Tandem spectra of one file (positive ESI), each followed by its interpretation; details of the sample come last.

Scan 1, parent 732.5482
strong (>30%): 59.0497 [C3H7O+] 117.0912 [C6H13O2+]
medium (5-30%): 175.1331 [C9H19O3+] 57.0341 [C3H5O+]
weak (<5%): 115.0756 233.1750 60.0530 447.3459 99.0807
PPG (12), CC(O)COC(C)COC(C)COC(C)COC(C)COC(C)COC(C)COC(C)COC(C)COC(C)COC(C)COC(C)CO; C36H74O13, [M+NH4]+. No standard was run. Class: Organooxygen compounds. RT 5.0 min.
Structure candidates for C36H74O13 [M+NH4]+, most likely first: PPG (12), CC(O)COC(C)COC(C)COC(C)COC(C)COC(C)COC(C)COC(C)COC(C)COC(C)COC(C)COC(C)CO 0.95; not listed 0.05

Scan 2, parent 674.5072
strong (>30%): 59.0497 [C3H7O+] 117.0912 [C6H13O2+]
medium (5-30%): 175.1333 [C9H19O3+]
weak (<5%): 115.0752 586.7635 413.7130 624.4183 415.0787 182.1394 57.0341
PPG (11), CC(O)COC(C)COC(C)COC(C)COC(C)COC(C)COC(C)COC(C)COC(C)COC(C)COC(C)CO; C33H68O12, [M+NH4]+. No standard was run. Class: Organooxygen compounds. RT 4.8 min.
Structure candidates for C33H68O12 [M+NH4]+, most likely first: PPG (11), CC(O)COC(C)COC(C)COC(C)COC(C)COC(C)COC(C)COC(C)COC(C)COC(C)COC(C)CO 0.93; not listed 0.07

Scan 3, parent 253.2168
strong (>30%): 87.0443 [C4H7O2+] 141.0912 [C8H13O2+]
medium (5-30%): 131.0707 80.9482 127.0756 [C7H11O2+] 104.1071 197.1541 [C12H21O2+] 253.2167 [C16H29O2+ (precursor)] 82.9453 57.0705 [C4H9+] 219.1234 135.1169 [C10H15+] 69.0704 [C5H9+] 83.0857 [C6H11+] 152.0067
weak (<5%): 107.0856 [C8H11+] 113.0601 [C6H9O2+] 109.1013 [C8H13+] 95.0857 [C7H11+] 73.0289 59.0496 81.0703 195.0122 236.8242 97.1020 67.0546
The ion is C16H29O2+. RT 4.8 min.

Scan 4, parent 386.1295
strong (>30%): 386.1292 [C18H20N5O3S+ (precursor)] 229.1089 [C12H13N4O+] 230.1161 [C12H14N4O+•]
medium (5-30%): 231.1244 [C12H15N4O+] 156.0115 [C6H6NO2S+] 320.1516 87.0442 108.0446 [C6H6NO+]
weak (<5%): 106.0652 [C7H8N+] 232.9279 293.0703 [C12H13N4O3S+] 250.9387 245.1048 92.0495 [C6H6N+] 89.0601 157.0471 90.0544
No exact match. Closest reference: Sulfapyrazole, Cc1cc(NS(=O)(=O)c2ccc(N)cc2)n(-c2ccccc2)n1 ([M+H]+ 329.1067), shifted by +57.0215 (+C2H3NO). So [M+H]+ of C18H19N5O3S. Treat the relationship as a lead only. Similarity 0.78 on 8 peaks. RT 4.5 min.

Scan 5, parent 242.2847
strong (>30%): 242.2845 [C16H36N+ (precursor)] 57.0705 [C4H9+]
medium (5-30%): 71.0859 [C5H11+] 85.1014 [C6H13+]
weak (<5%): 109.1015 95.0857 80.9480 72.0893 69.0702 123.1172 189.1634
The ion is C16H36N+. Class: Organonitrogen compounds. RT 5.0 min.

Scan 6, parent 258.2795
strong (>30%): 240.2688 [C16H34N+]
medium (5-30%): 140.0684 83.0859 [C6H11+] 69.0704 [C5H9+] 241.2726 258.2801 [C16H36NO+ (precursor)] 97.1013 [C7H13+] 57.0705 [C4H9+] 55.0548 [C4H7+]
weak (<5%): 80.9483 89.0600
C16H36NO+; most likely C16H35NO as [M+H]+. No structure assigned. RT 4.4 min.
Structure candidates for C16H35NO [M+H]+, most likely first: 1-aminohexadecan-2-ol, CCCCCCCCCCCCCCC(O)CN 0.22; CCCCCCCCCCCCC(O)CCCN (in silico) 0.03; not listed 0.75

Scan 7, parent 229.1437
strong (>30%): 99.0079 [C4H3O3+] 57.0705 [C4H9+] 117.0185 [C4H5O4+]
medium (5-30%): 189.1134 [C9H17O4+] 163.9659 119.9754 229.1435 [C12H21O4+ (precursor)] 71.0862 [C5H11+]
weak (<5%): 148.0872 95.0858 100.0113 90.9768 109.1013 211.1269 84.9601 177.0190
C12H21O4+; most likely C12H20O4 as [M+H]+. No structure assigned. Class: Fatty Acyls. RT 5.1 min.
Structure candidates for C12H20O4 [M+H]+, most likely first: bis(2-methylpropyl) (E)-but-2-enedioate, CC(C)COC(=O)C=CC(=O)OCC(C)C 0.30; Dibutyl maleate, CCCCOC(=O)C=CC(=O)OCCCC 0.29; bis(2-methylpropyl) 2-methylidenepropanedioate, C=C(C(=O)OCC(C)C)C(=O)OCC(C)C 0.05; not listed 0.36

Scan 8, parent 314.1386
strong (>30%): 268.0970 [C16H14NO3+] 286.1074 [C16H16NO4+] 149.0600 [C9H9O2+]
medium (5-30%): 269.1002 287.1107 105.0337 [C7H5O+]
Coumarin 314, CCOC(=O)c1cc2cc3c4c(c2oc1=O)CCCN4CCC3; C18H19NO4, [M+H]+. No standard was run. Class: Coumarins and derivatives. RT 4.7 min.
Structure candidates for C18H19NO4 [M+H]+, most likely first: Coumarin 314, CCOC(=O)c1cc2cc3c4c(c2oc1=O)CCCN4CCC3 0.95; not listed 0.05

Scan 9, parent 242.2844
strong (>30%): 242.2846 [C16H36N+ (precursor)] 57.0705 [C4H9+]
medium (5-30%): 71.0860 [C5H11+] 85.1013 [C6H13+] 226.0819 95.0859 97.1013 [C7H13+] 223.1690 81.0704 80.9481 69.0705 [C5H9+] 177.9808 189.1290
weak (<5%): 65.9098 82.9730 59.9988
The ion is C16H36N+. Class: Organonitrogen compounds. RT 4.5 min.

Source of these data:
Acquired on: Q Exactive
Method: C18 UHPLC, Q Exactive, positive mode
Run type: blank
Project: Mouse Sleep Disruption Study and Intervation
